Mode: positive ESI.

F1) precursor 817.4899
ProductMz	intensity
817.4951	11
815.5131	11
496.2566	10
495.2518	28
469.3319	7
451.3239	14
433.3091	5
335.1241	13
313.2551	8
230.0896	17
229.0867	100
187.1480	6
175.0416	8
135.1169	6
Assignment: No annotation. Elutes at 649 s.

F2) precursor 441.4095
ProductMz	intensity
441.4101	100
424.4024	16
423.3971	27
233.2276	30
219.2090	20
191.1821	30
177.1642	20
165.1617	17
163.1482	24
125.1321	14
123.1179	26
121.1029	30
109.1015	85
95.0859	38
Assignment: The ion is C31H53O+. Elutes at 651 s.
Ranked candidates for C31H52O [M+H]+: CCC12CCC(C)C(C)C1C1=CCC3C4(C)CCC(O)C(C)(C)C4CCC3(C)C1(C)CC2 14% | Agrostophyllinol, C=C(CCC(C)C1CCC2(C)C3CCC4C(C)(CCC(O)C4(C)C)C3=CCC12C)C(C)C 11% | CC1CCC2(C)C(C)CC3(C)C(=CCC4C5(C)CCC(O)C(C)(C)C5CCC43C)C2C1C 5% | something else 70%
Annotated peaks: 441.4101 C31H53O+ precursor | 423.3971 C31H51+ (H2O lost) | 233.2276 C17H29+ | 177.1642 C13H21+ | 163.1482 C12H19+ | 125.1321 C9H17+ | 109.1015 C8H13+ | 95.0859 C7H11+

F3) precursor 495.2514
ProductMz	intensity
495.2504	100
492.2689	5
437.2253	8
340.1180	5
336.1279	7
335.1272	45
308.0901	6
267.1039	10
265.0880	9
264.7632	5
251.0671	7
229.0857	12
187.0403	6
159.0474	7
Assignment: No confident match or formula. Elutes at 657 s.

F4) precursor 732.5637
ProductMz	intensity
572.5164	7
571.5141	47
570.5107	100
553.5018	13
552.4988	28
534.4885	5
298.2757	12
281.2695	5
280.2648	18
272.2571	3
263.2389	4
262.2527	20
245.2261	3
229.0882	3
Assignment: Ion C40H78NO10+, likely [M+H]+ of C40H77NO10; structure open. Likely class: Sphingolipids. Elutes at 660 s.
Annotated peaks: 570.5107 C34H68NO5+ | 552.4988 C34H66NO4+ | 534.4885 C34H64NO3+ | 280.2648 C18H34NO+ | 262.2527 C18H32N+

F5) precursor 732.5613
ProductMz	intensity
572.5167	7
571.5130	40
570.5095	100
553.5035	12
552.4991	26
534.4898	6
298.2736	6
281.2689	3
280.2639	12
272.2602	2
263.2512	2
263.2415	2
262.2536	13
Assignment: Ion C40H78NO10+, likely [M+H]+ of C40H77NO10; structure open. Likely class: Sphingolipids. Elutes at 662 s.
Annotated peaks: 570.5095 C34H68NO5+ | 552.4991 C34H66NO4+ | 534.4898 C34H64NO3+ | 298.2736 C18H36NO2+ | 280.2639 C18H34NO+ | 262.2536 C18H32N+

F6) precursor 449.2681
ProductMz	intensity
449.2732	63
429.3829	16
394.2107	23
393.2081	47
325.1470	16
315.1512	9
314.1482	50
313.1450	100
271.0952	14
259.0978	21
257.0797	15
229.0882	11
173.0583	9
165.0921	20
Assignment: Unknown. Elutes at 658 s.

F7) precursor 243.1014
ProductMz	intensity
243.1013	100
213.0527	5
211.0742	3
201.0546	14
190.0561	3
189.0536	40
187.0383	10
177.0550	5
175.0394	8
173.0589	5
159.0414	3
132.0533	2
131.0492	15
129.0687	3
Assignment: The ion is C15H15O3+. Likely class: Coumarins and derivatives. Elutes at 647 s.
Annotated peaks: 243.1013 C15H15O3+ precursor | 201.0546 C12H9O3+ (C3H6 lost) | 189.0536 C11H9O3+ (C4H6 lost) | 187.0383 C11H7O3+ (C4H8 lost) | 177.0550 C10H9O3+ (C5H6 lost) | 175.0394 C10H7O3+ (C5H8 lost) | 173.0589 C11H9O2+ (C4H6O lost) | 131.0492 C9H7O+

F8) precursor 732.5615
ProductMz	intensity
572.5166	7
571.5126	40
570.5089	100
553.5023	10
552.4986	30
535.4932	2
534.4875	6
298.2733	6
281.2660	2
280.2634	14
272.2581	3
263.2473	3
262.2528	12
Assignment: Ion C40H78NO10+, likely [M+H]+ of C40H77NO10; structure open. Likely class: Sphingolipids. Elutes at 666 s.
Annotated peaks: 570.5089 C34H68NO5+ | 552.4986 C34H66NO4+ | 534.4875 C34H64NO3+ | 298.2733 C18H36NO2+ | 280.2634 C18H34NO+ | 262.2528 C18H32N+

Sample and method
Organism: Citrus sinensis
Instrument: maXis 4G
Preparation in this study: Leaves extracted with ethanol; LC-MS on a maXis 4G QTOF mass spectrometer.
Method: maXis 4G LC-MS
Material: leaf
Extract: ethanol
Project: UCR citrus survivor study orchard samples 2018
